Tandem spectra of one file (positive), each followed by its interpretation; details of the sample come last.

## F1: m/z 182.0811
72.937 → 8
90.948 → 6
91.054 → 8 "C7H7+ benzyl/tropylium"
95.049 → 3
113.964 → 65
119.049 → 22 "C8H7O+"
123.044 → 39 "C7H7O2+"
131.974 → 39
136.076 → 100 "C8H10NO+ tyrosine immonium"
137.079 → 5
141.958 → 10
147.044 → 19 "C9H7O2+"
159.969 → 17
165.055 → 42 "C9H9O3+"
182.081 → 4 "precursor"
Annotation: [M+H]+ of C9H11NO3: Tyrosine, NC(Cc1ccc(O)cc1)C(=O)O. Likely class: Carboxylic acids and derivatives. Observed at 0.5 min.
Ranked candidates for C9H11NO3 [M+H]+: 0.95 Tyrosine, NC(Cc1ccc(O)cc1)C(=O)O | 0.05 something else

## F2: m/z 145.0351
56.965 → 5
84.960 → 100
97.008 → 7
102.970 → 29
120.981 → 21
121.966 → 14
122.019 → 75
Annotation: Not annotated. Observed at 0.7 min.

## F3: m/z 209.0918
74.024 → 13 "C2H4NO2+"
84.960 → 60
94.065 → 100 "C6H8N+"
99.007 → 10 "C4H3O3+"
102.970 → 7
118.065 → 12 "C8H8N+"
120.044 → 24 "C7H6NO+"
136.076 → 50 "C8H10NO+"
143.997 → 22
146.060 → 66 "C9H8NO+"
149.060 → 35 "C9H9O2+"
150.055 → 23 "C8H8NO2+"
164.070 → 7 "C9H10NO2+"
167.976 → 8
174.055 → 49 "C10H8NO2+"
186.964 → 19
192.066 → 53 "C10H10NO3+"
203.938 → 22
Annotation: [M+H]+ of C10H12N2O3: Kynurenine, Nc1ccccc1C(=O)CC(N)C(=O)O. Observed at 0.8 min.
Ranked candidates for C10H12N2O3 [M+H]+: 0.95 Kynurenine, Nc1ccccc1C(=O)CC(N)C(=O)O | 0.05 something else

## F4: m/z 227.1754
59.888 → 1
69.070 → 2 "C5H9+"
79.055 → 3 "C6H7+"
90.977 → 1
96.081 → 24 "C6H10N+"
113.107 → 4 "C6H13N2+"
114.091 → 17 "C6H12NO+"
128.951 → 2
146.962 → 1
163.941 → 5
181.951 → 5
185.927 → 1
186.956 → 2
203.938 → 3
208.944 → 1
209.165 → 21 "C12H21N2O+"
210.167 → 1
227.175 → 100 "precursor"
Annotation: Composition C12H23N2O2+; not identified further. Observed at 1.6 min.

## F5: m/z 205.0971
118.065 → 10 "C8H8N+"
132.081 → 5 "C9H10N+"
144.081 → 15 "C10H10N+"
146.060 → 82 "C9H8NO+"
147.064 → 4
159.092 → 9 "C10H11N2+"
170.060 → 5 "C11H8NO+"
188.071 → 100 "C11H10NO2+"
189.074 → 7
Annotation: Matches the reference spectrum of Tryptophan. Formula C11H12N2O2, ion [M+H]+, structure NC(Cc1c[nH]c2ccccc12)C(=O)O. Alternative with the same formula: O=C(O)CNCc1c[nH]c2ccccc12. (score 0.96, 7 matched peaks). Observed at 1.6 min.

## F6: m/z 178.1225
58.065 → 20 "C3H8N+"
88.021 → 11
91.054 → 12 "C7H7+"
99.948 → 2
113.964 → 13
114.885 → 2
115.979 → 2
119.049 → 45 "C8H7O+"
129.953 → 2
131.974 → 24
132.969 → 4
141.959 → 4
146.962 → 3
149.984 → 14
155.974 → 13
159.969 → 4
172.953 → 3
178.123 → 100 "precursor"
Annotation: Composition C11H16NO+; not identified further. Observed at 3.0 min.
Ranked candidates for C11H16NO [M]+: 0.30 (2-formylphenyl)methyl-trimethylazanium, C[N+](C)(C)Cc1ccccc1C=O | 0.27 (3-formylphenyl)methyl-trimethylazanium, C[N+](C)(C)Cc1cccc(C=O)c1 | 0.10 trimethyl(phenacyl)azanium, C[N+](C)(C)CC(=O)c1ccccc1 | 0.08 (4-formylphenyl)methyl-trimethylazanium, C[N+](C)(C)Cc1ccc(C=O)cc1 | 0.25 something else

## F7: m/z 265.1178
83.061 → 4 "C4H7N2+"
84.045 → 21 "C4H6NO+"
91.054 → 17 "C7H7+ benzyl/tropylium"
129.065 → 10 "C5H9N2O2+"
130.050 → 100 "C5H8NO3+"
136.076 → 14 "C8H10NO+"
147.076 → 5 "C5H11N2O3+"
Annotation: C13H16N2O4, seen as [M+H]+. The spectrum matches Phenylacetylglutamine, N=C(O)CCC(N=C(O)Cc1ccccc1)C(=O)O (MSI level 2). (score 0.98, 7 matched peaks). Observed at 3.3 min.

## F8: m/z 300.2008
89.060 → 100 "C4H9O2+"
107.070 → 3
133.086 → 51 "C6H13O3+"
177.112 → 13
283.175 → 35 "C12H27O7+"
Annotation: [M+NH4]+ of C12H26O7: Hexaethylene glycol, OCCOCCOCCOCCOCCOCCO. Observed at 3.3 min.
Ranked candidates for C12H26O7 [M+NH4]+: 0.95 Hexaethylene glycol, OCCOCCOCCOCCOCCOCCO | 0.05 something else

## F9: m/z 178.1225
53.995 → 2
58.066 → 21 "C3H8N+"
59.073 → 2
88.022 → 13
91.054 → 13 "C7H7+"
113.964 → 8
117.121 → 2
119.049 → 47 "C8H7O+"
123.901 → 3
128.951 → 3
131.974 → 12
146.961 → 3
149.985 → 4
155.974 → 15
159.969 → 4
178.123 → 100 "precursor"
Annotation: Composition C11H16NO+; not identified further. Observed at 3.5 min.
Ranked candidates for C11H16NO [M]+: 0.14 (2-formylphenyl)methyl-trimethylazanium, C[N+](C)(C)Cc1ccccc1C=O | 0.14 trimethyl(phenacyl)azanium, C[N+](C)(C)CC(=O)c1ccccc1 | 0.11 (3-formylphenyl)methyl-trimethylazanium, C[N+](C)(C)Cc1cccc(C=O)c1 | 0.07 (4-formylphenyl)methyl-trimethylazanium, C[N+](C)(C)Cc1ccc(C=O)cc1 | 0.54 something else

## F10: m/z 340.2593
69.070 → 5 "C5H9+"
80.948 → 4
96.081 → 33 "C6H10N+"
113.107 → 14 "C6H13N2+"
114.091 → 26 "C6H12NO+"
209.165 → 56 "C12H21N2O+"
226.191 → 6 "C12H24N3O+"
227.175 → 24 "C12H23N2O2+"
322.248 → 100 "C18H32N3O2+"
323.251 → 10
340.259 → 92 "precursor"
Annotation: Composition C18H34N3O3+; not identified further. Observed at 3.8 min.

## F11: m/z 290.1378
82.065 → 7 "C5H8N+"
105.033 → 16 "C7H5O+ benzoyl"
119.049 → 3 "C8H7O+"
150.091 → 7 "C9H12NO+"
168.102 → 100 "C9H14NO2+"
169.106 → 3
290.138 → 65 "precursor"
Annotation: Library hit: Benzoylecgonine; C16H19NO4; [M+H]+; CN1C2CCC1C(C(=O)O)C(OC(=O)c1ccccc1)C2. Observed at 3.9 min.

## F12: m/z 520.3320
87.044 → 4 "C4H7O2+"
89.060 → 100 "C4H9O2+"
133.086 → 53 "C6H13O3+"
177.112 → 20 "C8H17O4+"
193.878 → 3
348.357 → 4
490.386 → 4
Annotation: [M+NH4]+ of C22H46O12: undecaethylene glycol, OCCOCCOCCOCCOCCOCCOCCOCCOCCOCCOCCO. Observed at 4.2 min.
Ranked candidates for C22H46O12 [M+NH4]+: 0.95 undecaethylene glycol, OCCOCCOCCOCCOCCOCCOCCOCCOCCOCCOCCO | 0.05 something else

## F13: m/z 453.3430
54.013 → 2
76.943 → 3
96.081 → 14 "C6H10N+"
104.942 → 3
113.107 → 5 "C6H13N2+"
114.091 → 38 "C6H12NO+"
152.088 → 2
209.165 → 44 "C12H21N2O+"
226.191 → 14 "C12H24N3O+"
227.175 → 5 "C12H23N2O2+"
228.159 → 11 "C12H22NO3+"
322.248 → 34 "C18H32N3O2+"
435.333 → 62 "C24H43N4O3+"
436.333 → 3
453.343 → 100 "precursor"
Annotation: Composition C24H45N4O4+; not identified further. Likely class: Lactams. Observed at 4.3 min.

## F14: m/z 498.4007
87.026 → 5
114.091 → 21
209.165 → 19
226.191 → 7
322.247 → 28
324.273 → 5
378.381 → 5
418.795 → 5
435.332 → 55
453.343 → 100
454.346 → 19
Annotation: No annotation. Observed at 4.3 min.

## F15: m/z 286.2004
60.081 → 11 "C3H10N+"
85.028 → 100 "C4H5O2+"
97.101 → 4
184.170 → 5 "C11H22NO+"
212.915 → 4
222.899 → 5
227.127 → 15 "C12H19O4+"
240.910 → 15
286.200 → 42 "precursor"
Annotation: Fragments are those of a acylcarnitine. Mass fits CAR 8:1, C15H27NO4, as [M+H]+. Observed at 4.7 min.

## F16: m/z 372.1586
90.977 → 3
148.050 → 25 "C7H6N3O+"
176.082 → 100 "C9H10N3O+"
372.158 → 67 "precursor"
Annotation: [M+H]+ of C19H22ClN5O: Trazodone, O=c1n(CCCN2CCN(c3cccc(Cl)c3)CC2)nc2ccccn12. Likely class: Diazinanes. Observed at 4.8 min.
Ranked candidates for C19H22ClN5O [M+H]+: 0.99 Trazodone, O=c1n(CCCN2CCN(c3cccc(Cl)c3)CC2)nc2ccccn12 | 0.01 something else

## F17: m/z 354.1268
84.081 → 8 "C5H10N+"
122.835 → 6
210.037 → 13 "C13H8NS+"
221.107 → 11 "C15H13N2+"
253.079 → 59 "C15H13N2S+"
267.787 → 6
279.095 → 10 "C17H15N2S+"
308.899 → 31
354.128 → 100 "precursor"
Annotation: Ion C19H20N3O2S+, likely [M+H]+ of C19H19N3O2S; structure open. Likely class: Benzothiazepines. Observed at 4.8 min.
Ranked candidates for C19H19N3O2S [M+H]+: 0.20 O=C(O)CN1CCN(C2=Nc3ccccc3Sc3ccccc32)CC1 (in silico) | 0.80 something else

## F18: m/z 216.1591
69.070 → 7 "C5H9+"
74.097 → 5 "C4H12N+"
80.948 → 7
98.068 → 5
135.117 → 33 "C10H15+"
151.977 → 6
152.143 → 34 "C10H18N+"
153.127 → 28 "C10H17O+"
157.026 → 28
170.154 → 8 "C10H20NO+"
198.148 → 100 "C11H20NO2+"
199.151 → 6
Annotation: Ion C11H22NO3+, likely [M+H]+ of C11H21NO3; structure open. Observed at 5.0 min.

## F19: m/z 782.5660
86.096 → 25 "C5H12N+"
124.153 → 4
136.117 → 4
146.982 → 38 "C2H5NaO4P+"
184.073 → 100
281.979 → 4
599.502 → 6
600.505 → 6
754.918 → 4
Annotation: Composition C42H82NNaO8P+; not identified further. Observed at 5.0 min.

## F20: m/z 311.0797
68.050 → 4
92.049 → 14 "C6H6N+"
108.044 → 40 "C6H6NO+"
110.060 → 4 "C6H8NO+"
127.050 → 3 "C5H7N2O2+"
154.061 → 3 "C6H8N3O2+"
155.069 → 6
156.011 → 72 "C6H6NO2S+"
156.077 → 84 "C6H10N3O2+"
173.058 → 4
218.023 → 12 "C6H8N3O4S+"
230.079 → 4
245.103 → 21 "C12H13N4O2+"
311.080 → 100 "precursor"
Annotation: [M+H]+ of Sulfadimethoxine (C12H14N4O4S); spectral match. COc1cc(NS(=O)(=O)c2ccc(N)cc2)nc(OC)n1 Alternative with the same formula: Sulfadoxine (COc1ncnc(NS(=O)(=O)c2ccc(N)cc2)c1OC). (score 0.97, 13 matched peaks). Observed at 5.1 min.

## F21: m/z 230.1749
81.070 → 5 "C6H9+"
83.086 → 6 "C6H11+"
107.086 → 3
111.080 → 3
149.133 → 22 "C11H17+"
162.008 → 3
166.159 → 30 "C11H20N+"
167.143 → 7 "C11H19O+"
184.169 → 7 "C11H22NO+"
212.164 → 100 "C12H22NO2+"
213.168 → 6
Annotation: Ion C12H24NO3+, likely [M+H]+ of C12H23NO3; structure open. Observed at 5.4 min.
Ranked candidates for C12H23NO3 [M+H]+: 0.21 12-amino-12-oxododecanoic acid, NC(=O)CCCCCCCCCCC(=O)O (in silico) | 0.79 something else

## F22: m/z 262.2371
50.936 → 2
56.050 → 1
57.070 → 2 "C4H9+"
58.066 → 3 "C3H8N+"
74.060 → 7 "C3H8NO+"
84.960 → 2
88.075 → 4 "C4H10NO+"
90.976 → 17
122.081 → 8 "C4H12NO3+"
214.217 → 42 "C13H28NO+"
215.220 → 2
216.991 → 2
262.237 → 100 "precursor"
Annotation: Composition C14H32NO3+; not identified further. Observed at 5.6 min.
Ranked candidates for C14H32NO3 [M]+: 0.15 CCCCCCCCCC[N+](O)(CCO)CCO (in silico) | 0.85 something else

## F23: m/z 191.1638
57.070 → 25 "C4H9+"
59.050 → 100 "C3H7O+"
105.963 → 7
116.966 → 11
128.020 → 12
139.982 → 18
146.030 → 3
167.977 → 21
169.040 → 3
Annotation: Ion C10H23O3+, likely [M+H]+ of C10H22O3; structure open. Observed at 5.6 min.
Ranked candidates for C10H22O3 [M+H]+: 0.21 1-(1-butoxypropan-2-yloxy)propan-2-ol, CCCCOCC(C)OCC(C)O | 0.05 3-(3-butoxypropoxy)propan-1-ol, CCCCOCCCOCCCO (in silico) | 0.04 2-(2-butoxypropoxy)propan-1-ol, CCCCOC(C)COC(C)CO | 0.70 something else

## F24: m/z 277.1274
105.018 → 4 "C3H5O4+"
129.018 → 12 "C5H5O4+"
133.049 → 21 "C5H9O4+"
157.050 → 100 "C7H9O4+"
213.922 → 21
Annotation: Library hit: Triethyl citrate; C12H20O7; [M+H]+; CCOC(=O)CC(O)(CC(=O)OCC)C(=O)OCC. Observed at 5.6 min.

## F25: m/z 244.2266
86.060 → 6 "C4H8NO+"
100.076 → 15 "C5H10NO+"
226.217 → 100 "C14H28NO+"
227.219 → 10
244.227 → 29 "precursor"
Annotation: Ion C14H30NO2+, likely [M+H]+ of C14H29NO2; structure open. Observed at 5.6 min.

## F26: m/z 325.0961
92.049 → 8 "C6H6N+"
95.933 → 5
108.044 → 30 "C6H6NO+"
142.061 → 35 "C5H8N3O2+"
156.011 → 77 "C6H6NO2S+"
170.092 → 27 "C7H12N3O2+"
216.108 → 7
225.919 → 5
244.883 → 7
297.064 → 12 "C11H13N4O4S+"
325.096 → 100 "precursor"
Annotation: Ion C13H17N4O4S+, likely [M+H]+ of C13H16N4O4S; structure open. Likely class: Benzene and substituted derivatives. Observed at 5.6 min.
Ranked candidates for C13H16N4O4S [M+H]+: 0.09 CCOc1nc(NS(=O)(=O)c2ccc(N)cc2)cc(OC)n1 (in silico) | 0.05 CCOc1cc(NS(=O)(=O)c2ccc(N)cc2)nc(OC)n1 (in silico) | 0.03 CCOc1cc(OC)nc(NS(=O)(=O)c2ccc(N)cc2)n1 (in silico) | 0.83 something else

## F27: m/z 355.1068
72.044 → 4
156.012 → 4
168.076 → 4 "C7H10N3O2+"
200.082 → 5 "C11H10N3O+"
229.071 → 5 "C11H9N4O2+"
242.092 → 8 "C13H12N3O2+"
243.086 → 17 "C12H11N4O2+"
244.095 → 18 "C12H12N4O2+•"
257.103 → 17 "C13H13N4O2+"
259.119 → 78 "C13H15N4O2+"
260.121 → 5
305.069 → 100 "C13H13N4O3S+"
306.073 → 9
308.899 → 16
Annotation: Ion C14H19N4O5S+, likely [M+H]+ of C14H18N4O5S; structure open. Observed at 5.6 min.

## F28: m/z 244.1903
67.054 → 3
69.070 → 4
81.070 → 10 "C6H9+"
83.086 → 10 "C6H11+"
95.085 → 10 "C7H11+"
97.101 → 7 "C7H13+"
107.085 → 6 "C8H11+"
111.080 → 3
121.101 → 7 "C9H13+"
124.112 → 4
163.148 → 18 "C12H19+"
173.132 → 5 "C13H17+"
180.174 → 30 "C12H22N+"
181.158 → 6 "C12H21O+"
198.185 → 6 "C12H24NO+"
208.169 → 4
226.180 → 100 "C13H24NO2+"
227.183 → 8
Annotation: Ion C13H26NO3+, likely [M+H]+ of C13H25NO3; structure open. Observed at 5.8 min.
Ranked candidates for C13H25NO3 [M+H]+: 0.21 13-amino-13-oxotridecanoic acid, NC(=O)CCCCCCCCCCCC(=O)O (in silico) | 0.79 something else

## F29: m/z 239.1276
57.023 → 4
57.034 → 5 "C3H5O+"
59.050 → 80 "C3H7O+"
61.963 → 3
65.097 → 4
75.069 → 4
84.960 → 5
89.060 → 28 "C4H9O2+"
105.034 → 100 "C7H5O+"
117.091 → 5 "C6H13O2+"
133.086 → 5 "C6H13O3+"
163.054 → 4
163.075 → 87 "C10H11O2+"
164.065 → 4
179.817 → 4
239.128 → 5 "precursor"
Annotation: Ion C13H19O4+, likely [M+H]+ of C13H18O4; structure open. Observed at 5.9 min.
Ranked candidates for C13H18O4 [M+H]+: 0.14 2-[2-(2-methoxyethoxy)ethoxy]-1-phenylethanone, COCCOCCOCC(=O)c1ccccc1 | 0.09 1-(2-hydroxypropoxy)propan-2-yl benzoate, CC(O)COCC(C)OC(=O)c1ccccc1 | 0.77 something else

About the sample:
Species: Homo sapiens
MS platform: Q Exactive
Preparation in this study: 80% ethanol extraction of NIST SRM 1950 serum; UHPLC on Phenomenex Luna 1.6 um C18 Polar column coupled to Q Exactive Orbitrap.
Extract: 80% ethanol
Method: C18 Polar column, Q Exactive, LC-MS/MS
Material: serum (NIST SRM 1950)
Dose: dilution factor 0.125
Project: NIST 1950 Serum SRM serial dilution analyzed with Feature Based Molecular Networking
Accession: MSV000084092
